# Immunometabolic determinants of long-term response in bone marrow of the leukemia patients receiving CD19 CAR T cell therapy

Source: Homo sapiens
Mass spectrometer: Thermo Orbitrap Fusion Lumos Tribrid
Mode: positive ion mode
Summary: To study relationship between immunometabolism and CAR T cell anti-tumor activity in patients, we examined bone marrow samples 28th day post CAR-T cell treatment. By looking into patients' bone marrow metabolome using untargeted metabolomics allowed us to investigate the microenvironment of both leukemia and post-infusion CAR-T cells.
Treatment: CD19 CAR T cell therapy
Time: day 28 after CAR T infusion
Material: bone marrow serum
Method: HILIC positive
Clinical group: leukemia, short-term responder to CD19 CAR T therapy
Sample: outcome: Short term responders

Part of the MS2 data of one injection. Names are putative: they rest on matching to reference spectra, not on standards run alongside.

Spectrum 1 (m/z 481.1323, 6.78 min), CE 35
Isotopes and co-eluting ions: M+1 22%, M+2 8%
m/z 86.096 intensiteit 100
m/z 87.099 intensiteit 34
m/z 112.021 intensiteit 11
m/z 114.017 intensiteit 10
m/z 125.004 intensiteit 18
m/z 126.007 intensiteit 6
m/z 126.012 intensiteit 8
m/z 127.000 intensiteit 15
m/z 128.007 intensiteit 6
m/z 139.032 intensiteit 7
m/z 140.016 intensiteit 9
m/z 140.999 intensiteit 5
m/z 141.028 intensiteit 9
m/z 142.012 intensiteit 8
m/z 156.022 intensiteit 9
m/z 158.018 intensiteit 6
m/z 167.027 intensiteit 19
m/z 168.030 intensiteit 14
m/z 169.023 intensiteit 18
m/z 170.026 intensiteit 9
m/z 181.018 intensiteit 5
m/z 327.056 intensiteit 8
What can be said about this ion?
Composition C19H25N6O5S2+; not identified further. Likely class: Lactams.
Assigned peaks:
- 86.096 = C5H12N+
- 112.021 = C5H6NS+
- 125.004 = C4H3N3S+•
- 126.012 = C4H4N3S+
- 139.032 = C6H7N2S+
- 140.016 = C6H6NOS+
- 156.022 = C5H6N3OS+
- 167.027 = C7H7N2OS+
- 181.018 = C6H5N4OS+
- 327.056 = C12H15N4O3S2+

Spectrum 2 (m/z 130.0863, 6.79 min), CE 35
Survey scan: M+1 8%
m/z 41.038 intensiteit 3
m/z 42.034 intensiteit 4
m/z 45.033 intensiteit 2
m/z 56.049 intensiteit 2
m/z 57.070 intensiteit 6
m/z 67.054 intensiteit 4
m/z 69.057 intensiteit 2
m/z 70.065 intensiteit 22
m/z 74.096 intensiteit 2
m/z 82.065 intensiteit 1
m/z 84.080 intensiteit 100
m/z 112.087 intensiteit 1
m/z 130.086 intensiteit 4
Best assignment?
Likely formula C6H11NO2 ([M+H]+, ion C6H12NO2+). Likely class: Carboxylic acids and derivatives.
Assigned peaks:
- 57.070 = C4H9+
- 70.065 = C4H8N+
- 84.080 = C5H10N+
- 130.086 = C6H12NO2+ precursor
Structure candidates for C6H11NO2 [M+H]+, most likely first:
- Pipecolic acid, O=C(O)C1CCCCN1 38%
- none of these 62%

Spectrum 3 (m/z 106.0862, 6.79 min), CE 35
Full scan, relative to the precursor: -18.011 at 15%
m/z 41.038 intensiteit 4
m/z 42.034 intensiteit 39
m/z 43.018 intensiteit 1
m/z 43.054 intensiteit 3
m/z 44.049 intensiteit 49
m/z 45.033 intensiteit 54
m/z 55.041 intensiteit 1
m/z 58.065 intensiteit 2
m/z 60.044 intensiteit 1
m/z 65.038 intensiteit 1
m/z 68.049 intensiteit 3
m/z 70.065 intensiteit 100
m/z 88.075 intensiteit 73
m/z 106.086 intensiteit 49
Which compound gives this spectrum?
Putatively Diethanolamine (C4H11NO2, [M+H]+): OCCNCCO. Belongs to Organonitrogen compounds.
Assigned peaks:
- 41.038 = C3H5+
- 42.034 = C2H4N+
- 43.054 = C3H7+
- 44.049 = C2H6N+
- 45.033 = C2H5O+
- 70.065 = C4H8N+
- 88.075 = C4H10NO+
- 106.086 = C4H12NO2+ precursor

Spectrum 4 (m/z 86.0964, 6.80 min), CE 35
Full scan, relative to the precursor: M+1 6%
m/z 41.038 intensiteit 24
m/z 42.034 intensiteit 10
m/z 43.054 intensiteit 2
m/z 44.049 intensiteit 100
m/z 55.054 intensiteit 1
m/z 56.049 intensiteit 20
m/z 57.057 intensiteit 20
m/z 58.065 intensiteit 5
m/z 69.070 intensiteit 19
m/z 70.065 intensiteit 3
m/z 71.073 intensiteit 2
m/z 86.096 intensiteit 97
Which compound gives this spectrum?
Composition C5H12N+; not identified further. May be an in-source fragment.
Assigned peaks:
- 41.038 = C3H5+
- 42.034 = C2H4N+
- 44.049 = C2H6N+
- 56.049 = C3H6N+
- 58.065 = C3H8N+
- 69.070 = C5H9+
- 86.096 = C5H12N+ precursor

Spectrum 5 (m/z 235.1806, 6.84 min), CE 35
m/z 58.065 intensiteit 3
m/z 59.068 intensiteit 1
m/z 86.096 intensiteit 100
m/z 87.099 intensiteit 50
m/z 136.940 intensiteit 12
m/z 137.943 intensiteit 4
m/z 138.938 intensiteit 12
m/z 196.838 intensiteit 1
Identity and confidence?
Likely formula C14H22N2O ([M+H]+, ion C14H23N2O+). Likely class: Benzene and substituted derivatives.
Assigned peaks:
- 86.096 = C5H12N+

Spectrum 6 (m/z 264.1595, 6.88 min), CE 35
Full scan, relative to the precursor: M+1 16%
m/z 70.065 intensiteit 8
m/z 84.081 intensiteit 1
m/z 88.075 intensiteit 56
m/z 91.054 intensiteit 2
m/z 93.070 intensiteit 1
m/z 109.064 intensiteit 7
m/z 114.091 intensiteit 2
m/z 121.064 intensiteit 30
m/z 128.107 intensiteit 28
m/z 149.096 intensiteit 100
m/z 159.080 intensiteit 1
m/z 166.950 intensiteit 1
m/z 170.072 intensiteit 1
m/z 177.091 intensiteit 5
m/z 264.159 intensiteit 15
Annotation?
Composition C15H22NO3+; not identified further. Likely class: Organooxygen compounds.
Assigned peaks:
- 70.065 = C4H8N+
- 88.075 = C4H10NO+
- 109.064 = C7H9O+
- 121.064 = C8H9O+
- 128.107 = C7H14NO+
- 149.096 = C10H13O+
- 177.091 = C11H13O2+
- 264.159 = C15H22NO3+ precursor

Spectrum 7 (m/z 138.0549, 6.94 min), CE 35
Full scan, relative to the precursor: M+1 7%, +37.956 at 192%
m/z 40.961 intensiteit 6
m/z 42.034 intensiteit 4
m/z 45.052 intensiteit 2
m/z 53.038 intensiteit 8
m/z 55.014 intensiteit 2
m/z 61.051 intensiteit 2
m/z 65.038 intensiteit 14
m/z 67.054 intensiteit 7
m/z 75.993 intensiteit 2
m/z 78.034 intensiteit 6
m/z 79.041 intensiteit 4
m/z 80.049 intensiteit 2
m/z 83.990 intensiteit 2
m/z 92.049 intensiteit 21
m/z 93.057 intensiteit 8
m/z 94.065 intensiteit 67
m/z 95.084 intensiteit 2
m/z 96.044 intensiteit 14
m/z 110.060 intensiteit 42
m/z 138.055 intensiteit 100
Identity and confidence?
Composition C7H8NO2+; not identified further. Likely class: Pyridines and derivatives.
Assigned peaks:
- 42.034 = C2H4N+
- 53.038 = C4H5+
- 65.038 = C5H5+
- 67.054 = C5H7+
- 78.034 = C5H4N+
- 92.049 = C6H6N+
- 93.057 = C6H7N+•
- 94.065 = C6H8N+
- 96.044 = C5H6NO+
- 110.060 = C6H8NO+
- 138.055 = C7H8NO2+ precursor

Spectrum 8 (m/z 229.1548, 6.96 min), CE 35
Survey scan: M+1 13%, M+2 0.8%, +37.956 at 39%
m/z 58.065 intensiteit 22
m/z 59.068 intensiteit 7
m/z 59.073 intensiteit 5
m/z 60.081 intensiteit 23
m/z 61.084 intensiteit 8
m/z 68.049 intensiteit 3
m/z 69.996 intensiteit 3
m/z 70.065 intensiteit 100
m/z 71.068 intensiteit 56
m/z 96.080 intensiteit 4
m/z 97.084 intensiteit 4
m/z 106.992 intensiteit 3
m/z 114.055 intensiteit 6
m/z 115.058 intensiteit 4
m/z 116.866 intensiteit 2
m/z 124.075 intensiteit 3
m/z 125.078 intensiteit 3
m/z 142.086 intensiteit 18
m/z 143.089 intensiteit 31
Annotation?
Composition C11H21N2O3+; not identified further. Likely class: Carboxylic acids and derivatives.
Assigned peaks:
- 58.065 = C3H8N+
- 60.081 = C3H10N+
- 70.065 = C4H8N+
- 114.055 = C5H8NO2+
- 142.086 = C7H12NO2+
Structure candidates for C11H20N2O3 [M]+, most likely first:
- Tmap, CC(C(=O)N1CCCC1C(=O)[O-])[N+](C)(C)C 50%
- none of these 50%

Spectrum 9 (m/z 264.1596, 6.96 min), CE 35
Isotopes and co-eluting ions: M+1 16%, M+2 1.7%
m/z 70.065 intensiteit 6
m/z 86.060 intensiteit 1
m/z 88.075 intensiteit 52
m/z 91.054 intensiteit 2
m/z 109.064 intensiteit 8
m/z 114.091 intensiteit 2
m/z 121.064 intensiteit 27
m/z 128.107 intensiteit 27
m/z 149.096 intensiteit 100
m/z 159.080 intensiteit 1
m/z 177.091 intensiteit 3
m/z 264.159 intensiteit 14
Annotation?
Composition C15H22NO3+; not identified further. Likely class: Organooxygen compounds.
Assigned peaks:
- 70.065 = C4H8N+
- 88.075 = C4H10NO+
- 109.064 = C7H9O+
- 121.064 = C8H9O+
- 128.107 = C7H14NO+
- 149.096 = C10H13O+
- 264.159 = C15H22NO3+ precursor

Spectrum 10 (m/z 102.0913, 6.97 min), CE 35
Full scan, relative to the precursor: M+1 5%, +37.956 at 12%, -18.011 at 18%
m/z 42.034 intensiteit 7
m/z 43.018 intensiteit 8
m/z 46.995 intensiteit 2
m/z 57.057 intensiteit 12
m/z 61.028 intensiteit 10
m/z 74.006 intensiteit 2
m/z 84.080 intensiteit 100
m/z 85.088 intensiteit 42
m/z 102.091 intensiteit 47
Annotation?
Composition C5H12NO+; not identified further.
Assigned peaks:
- 42.034 = C2H4N+
- 43.018 = C2H3O+
- 84.080 = C5H10N+
- 102.091 = C5H12NO+ precursor

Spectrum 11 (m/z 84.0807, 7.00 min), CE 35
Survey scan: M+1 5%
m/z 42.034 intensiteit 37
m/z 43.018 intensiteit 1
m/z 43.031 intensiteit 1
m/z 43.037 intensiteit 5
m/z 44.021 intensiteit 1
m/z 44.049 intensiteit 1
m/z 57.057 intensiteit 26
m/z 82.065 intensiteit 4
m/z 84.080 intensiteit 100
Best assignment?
Composition C5H10N+; not identified further.
Assigned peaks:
- 42.034 = C2H4N+
- 84.080 = C5H10N+ precursor

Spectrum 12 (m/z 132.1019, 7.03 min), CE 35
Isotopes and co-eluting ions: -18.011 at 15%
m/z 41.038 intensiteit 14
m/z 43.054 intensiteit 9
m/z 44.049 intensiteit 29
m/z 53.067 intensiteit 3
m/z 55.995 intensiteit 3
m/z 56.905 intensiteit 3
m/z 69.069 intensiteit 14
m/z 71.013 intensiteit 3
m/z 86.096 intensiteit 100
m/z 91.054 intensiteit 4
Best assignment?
[M+H]+ of C6H13NO2. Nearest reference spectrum Leucine, CC(C)CC(N)C(=O)O; the fit is partial, so an isomer is as likely. The spectrum does not separate it from Norleucine (CCCCC(N)C(=O)O). Belongs to Carboxylic acids and derivatives.
Assigned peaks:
- 41.038 = C3H5+
- 43.054 = C3H7+
- 44.049 = C2H6N+
- 69.069 = C5H9+
- 86.096 = C5H12N+

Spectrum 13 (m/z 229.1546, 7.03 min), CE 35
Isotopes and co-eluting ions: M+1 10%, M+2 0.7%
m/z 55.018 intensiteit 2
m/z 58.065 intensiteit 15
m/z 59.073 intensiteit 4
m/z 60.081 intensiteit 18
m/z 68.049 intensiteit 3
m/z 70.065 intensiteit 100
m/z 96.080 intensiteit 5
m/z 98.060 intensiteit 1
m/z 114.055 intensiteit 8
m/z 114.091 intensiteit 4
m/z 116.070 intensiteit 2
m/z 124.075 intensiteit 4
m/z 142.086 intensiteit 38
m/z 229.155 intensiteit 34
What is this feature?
Composition C11H21N2O3+; not identified further. Likely class: Carboxylic acids and derivatives.
Assigned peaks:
- 58.065 = C3H8N+
- 60.081 = C3H10N+
- 70.065 = C4H8N+
- 96.080 = C6H10N+
- 114.055 = C5H8NO2+
- 124.075 = C7H10NO+
- 142.086 = C7H12NO2+
- 229.155 = C11H21N2O3+ precursor
Structure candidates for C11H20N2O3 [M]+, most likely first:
- Tmap, CC(C(=O)N1CCCC1C(=O)[O-])[N+](C)(C)C 30%
- none of these 70%

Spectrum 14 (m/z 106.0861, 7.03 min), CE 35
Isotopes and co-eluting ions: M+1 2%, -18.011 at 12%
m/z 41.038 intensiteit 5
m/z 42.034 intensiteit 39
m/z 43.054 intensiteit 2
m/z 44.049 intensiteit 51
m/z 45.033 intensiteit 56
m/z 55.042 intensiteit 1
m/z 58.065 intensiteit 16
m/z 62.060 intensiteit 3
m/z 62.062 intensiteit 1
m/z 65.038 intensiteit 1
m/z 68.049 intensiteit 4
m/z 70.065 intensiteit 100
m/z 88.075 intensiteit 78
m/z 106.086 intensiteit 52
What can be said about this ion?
Putatively Diethanolamine (C4H11NO2, [M+H]+): C(CO)NCCO. (Organic nitrogen compounds / Organonitrogen compounds).
Assigned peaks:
- 41.038 = C3H5+
- 42.034 = C2H4N+
- 43.054 = C3H7+
- 44.049 = C2H6N+
- 45.033 = C2H5O+
- 62.060 = C2H8NO+
- 70.065 = C4H8N+
- 88.075 = C4H10NO+
- 106.086 = C4H12NO2+ precursor

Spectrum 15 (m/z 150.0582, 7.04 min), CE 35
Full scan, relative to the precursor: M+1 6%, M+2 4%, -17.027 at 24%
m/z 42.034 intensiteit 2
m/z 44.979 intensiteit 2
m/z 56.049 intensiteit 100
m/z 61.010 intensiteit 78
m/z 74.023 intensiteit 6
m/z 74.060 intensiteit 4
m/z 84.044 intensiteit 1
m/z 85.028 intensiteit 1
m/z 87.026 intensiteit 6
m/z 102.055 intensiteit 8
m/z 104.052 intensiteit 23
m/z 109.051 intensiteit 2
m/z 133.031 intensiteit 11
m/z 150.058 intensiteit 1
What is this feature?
[M+H]+, C5H11NO2S, CSCCC(N)C(=O)O, Methionine [level 2]. Belongs to Organic acids and derivatives / Carboxylic acids and derivatives.
Assigned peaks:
- 56.049 = C3H6N+
- 61.010 = C2H5S+
- 74.023 = C2H4NO2+
- 74.060 = C3H8NO+
- 84.044 = C4H6NO+
- 85.028 = C4H5O2+
- 87.026 = C4H7S+
- 102.055 = C4H8NO2+
- 104.052 = C4H10NS+
- 133.031 = C5H9O2S+
- 150.058 = C5H12NO2S+ precursor

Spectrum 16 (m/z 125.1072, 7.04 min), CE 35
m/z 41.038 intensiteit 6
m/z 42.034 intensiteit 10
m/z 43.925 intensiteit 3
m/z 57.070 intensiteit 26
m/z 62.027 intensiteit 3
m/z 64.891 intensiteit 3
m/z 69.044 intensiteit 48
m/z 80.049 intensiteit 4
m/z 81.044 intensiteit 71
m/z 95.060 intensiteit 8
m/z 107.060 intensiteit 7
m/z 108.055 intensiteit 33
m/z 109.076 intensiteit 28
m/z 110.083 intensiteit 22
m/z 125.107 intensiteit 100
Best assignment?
Composition C7H13N2+; not identified further. Likely class: Azoles.
Assigned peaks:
- 41.038 = C3H5+
- 42.034 = C2H4N+
- 57.070 = C4H9+
- 69.044 = C3H5N2+
- 80.049 = C5H6N+
- 81.044 = C4H5N2+
- 95.060 = C5H7N2+
- 109.076 = C6H9N2+
- 125.107 = C7H13N2+ precursor

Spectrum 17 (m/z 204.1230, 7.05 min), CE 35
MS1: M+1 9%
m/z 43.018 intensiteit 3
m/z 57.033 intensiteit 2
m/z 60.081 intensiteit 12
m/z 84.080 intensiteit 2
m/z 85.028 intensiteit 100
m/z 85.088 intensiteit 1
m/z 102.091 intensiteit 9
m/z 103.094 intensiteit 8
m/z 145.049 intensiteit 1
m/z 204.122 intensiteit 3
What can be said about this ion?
Composition C9H18NO4+; not identified further. Likely class: Carboxylic acids and derivatives.
Assigned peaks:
- 60.081 = C3H10N+
- 85.028 = C4H5O2+
- 102.091 = C5H12NO+
- 204.122 = C9H18NO4+ precursor

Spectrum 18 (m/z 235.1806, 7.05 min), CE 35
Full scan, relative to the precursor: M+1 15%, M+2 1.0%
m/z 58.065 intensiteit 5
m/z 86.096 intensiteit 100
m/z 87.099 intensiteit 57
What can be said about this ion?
Likely formula C14H22N2O ([M+H]+, ion C14H23N2O+). Likely class: Benzene and substituted derivatives.
Assigned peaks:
- 58.065 = C3H8N+
- 86.096 = C5H12N+

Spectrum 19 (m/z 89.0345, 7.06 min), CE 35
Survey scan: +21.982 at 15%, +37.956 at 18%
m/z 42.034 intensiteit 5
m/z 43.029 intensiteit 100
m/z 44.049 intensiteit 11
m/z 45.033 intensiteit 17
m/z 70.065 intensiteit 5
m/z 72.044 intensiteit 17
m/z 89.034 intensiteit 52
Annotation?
Likely formula C2H4N2O2 ([M+H]+, ion C2H5N2O2+). Likely class: Carboxylic acids and derivatives.

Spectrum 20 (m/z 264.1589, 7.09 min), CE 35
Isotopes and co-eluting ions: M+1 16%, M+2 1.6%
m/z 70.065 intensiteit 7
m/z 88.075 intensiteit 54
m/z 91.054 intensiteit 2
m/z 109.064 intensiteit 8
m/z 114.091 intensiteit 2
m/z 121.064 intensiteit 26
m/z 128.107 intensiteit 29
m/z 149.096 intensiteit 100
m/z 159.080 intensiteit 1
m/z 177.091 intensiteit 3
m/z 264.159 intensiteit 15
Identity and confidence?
Likely formula C15H21NO3 ([M+H]+, ion C15H22NO3+). Likely class: Organooxygen compounds.
Assigned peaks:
- 70.065 = C4H8N+
- 88.075 = C4H10NO+
- 109.064 = C7H9O+
- 121.064 = C8H9O+
- 128.107 = C7H14NO+
- 149.096 = C10H13O+
- 264.159 = C15H22NO3+ precursor
Structure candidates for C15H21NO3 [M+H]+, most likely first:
- 1-(4-methoxyphenyl)-2-methyl-2-morpholin-4-ylpropan-1-one, COc1ccc(C(=O)C(C)(C)N2CCOCC2)cc1 49%
- 1-(3-methoxyphenyl)-2-methyl-2-morpholin-4-ylpropan-1-one, COc1cccc(C(=O)C(C)(C)N2CCOCC2)c1 26%
- none of these 25%

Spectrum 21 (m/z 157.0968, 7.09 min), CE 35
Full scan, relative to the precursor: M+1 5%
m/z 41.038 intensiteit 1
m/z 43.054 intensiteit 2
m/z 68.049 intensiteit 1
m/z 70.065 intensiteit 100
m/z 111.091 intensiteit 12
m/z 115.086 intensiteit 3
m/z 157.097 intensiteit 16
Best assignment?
Likely formula C7H12N2O2 ([M+H]+, ion C7H13N2O2+). Likely class: Carboxylic acids and derivatives.
Assigned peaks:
- 70.065 = C4H8N+
- 111.091 = C6H11N2+
- 157.097 = C7H13N2O2+ precursor
Structure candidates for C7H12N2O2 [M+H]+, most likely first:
- 4-Homoectoine, CC1=NCCCC(C(=O)O)N1 16%
- none of these 84%

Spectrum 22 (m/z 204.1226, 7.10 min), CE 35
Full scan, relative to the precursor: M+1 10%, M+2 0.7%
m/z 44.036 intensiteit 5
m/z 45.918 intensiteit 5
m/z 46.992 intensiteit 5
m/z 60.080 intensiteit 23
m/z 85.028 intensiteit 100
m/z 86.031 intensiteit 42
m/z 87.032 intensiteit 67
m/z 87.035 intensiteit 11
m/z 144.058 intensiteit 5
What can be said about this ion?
Composition C9H18NO4+; not identified further.
Assigned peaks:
- 60.080 = C3H10N+
- 85.028 = C4H5O2+

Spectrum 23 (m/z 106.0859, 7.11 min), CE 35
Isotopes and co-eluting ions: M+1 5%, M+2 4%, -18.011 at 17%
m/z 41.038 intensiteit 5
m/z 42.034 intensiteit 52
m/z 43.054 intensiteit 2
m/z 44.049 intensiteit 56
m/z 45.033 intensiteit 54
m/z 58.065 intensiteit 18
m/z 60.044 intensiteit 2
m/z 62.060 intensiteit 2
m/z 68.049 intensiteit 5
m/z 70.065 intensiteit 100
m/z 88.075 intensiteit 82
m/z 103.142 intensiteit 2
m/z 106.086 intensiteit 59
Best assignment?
Level 2: Diethanolamine | C4H11NO2 | [M+H]+ | OCCNCCO. (Organic nitrogen compounds / Organonitrogen compounds).
Assigned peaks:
- 41.038 = C3H5+
- 42.034 = C2H4N+
- 43.054 = C3H7+
- 44.049 = C2H6N+
- 45.033 = C2H5O+
- 62.060 = C2H8NO+
- 70.065 = C4H8N+
- 88.075 = C4H10NO+
- 106.086 = C4H12NO2+ precursor

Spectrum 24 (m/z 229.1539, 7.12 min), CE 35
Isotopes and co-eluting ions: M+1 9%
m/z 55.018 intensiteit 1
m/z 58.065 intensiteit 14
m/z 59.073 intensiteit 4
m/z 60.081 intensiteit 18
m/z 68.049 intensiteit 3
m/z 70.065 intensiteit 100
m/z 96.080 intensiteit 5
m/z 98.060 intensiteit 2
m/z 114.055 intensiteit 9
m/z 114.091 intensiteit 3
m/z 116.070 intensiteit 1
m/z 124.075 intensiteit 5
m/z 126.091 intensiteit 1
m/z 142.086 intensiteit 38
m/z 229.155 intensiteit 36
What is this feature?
Composition C11H21N2O3+; not identified further. Likely class: Carboxylic acids and derivatives.
Assigned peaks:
- 58.065 = C3H8N+
- 60.081 = C3H10N+
- 70.065 = C4H8N+
- 96.080 = C6H10N+
- 114.055 = C5H8NO2+
- 124.075 = C7H10NO+
- 142.086 = C7H12NO2+
- 229.155 = C11H21N2O3+ precursor
Structure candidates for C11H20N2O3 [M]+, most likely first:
- Tmap, CC(C(=O)N1CCCC1C(=O)[O-])[N+](C)(C)C 30%
- none of these 70%

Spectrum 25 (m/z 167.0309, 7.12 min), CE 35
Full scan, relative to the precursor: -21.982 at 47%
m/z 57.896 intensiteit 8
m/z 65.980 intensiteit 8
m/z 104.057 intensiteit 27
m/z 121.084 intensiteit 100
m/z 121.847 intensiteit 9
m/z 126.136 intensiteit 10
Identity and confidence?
No confident match or formula.
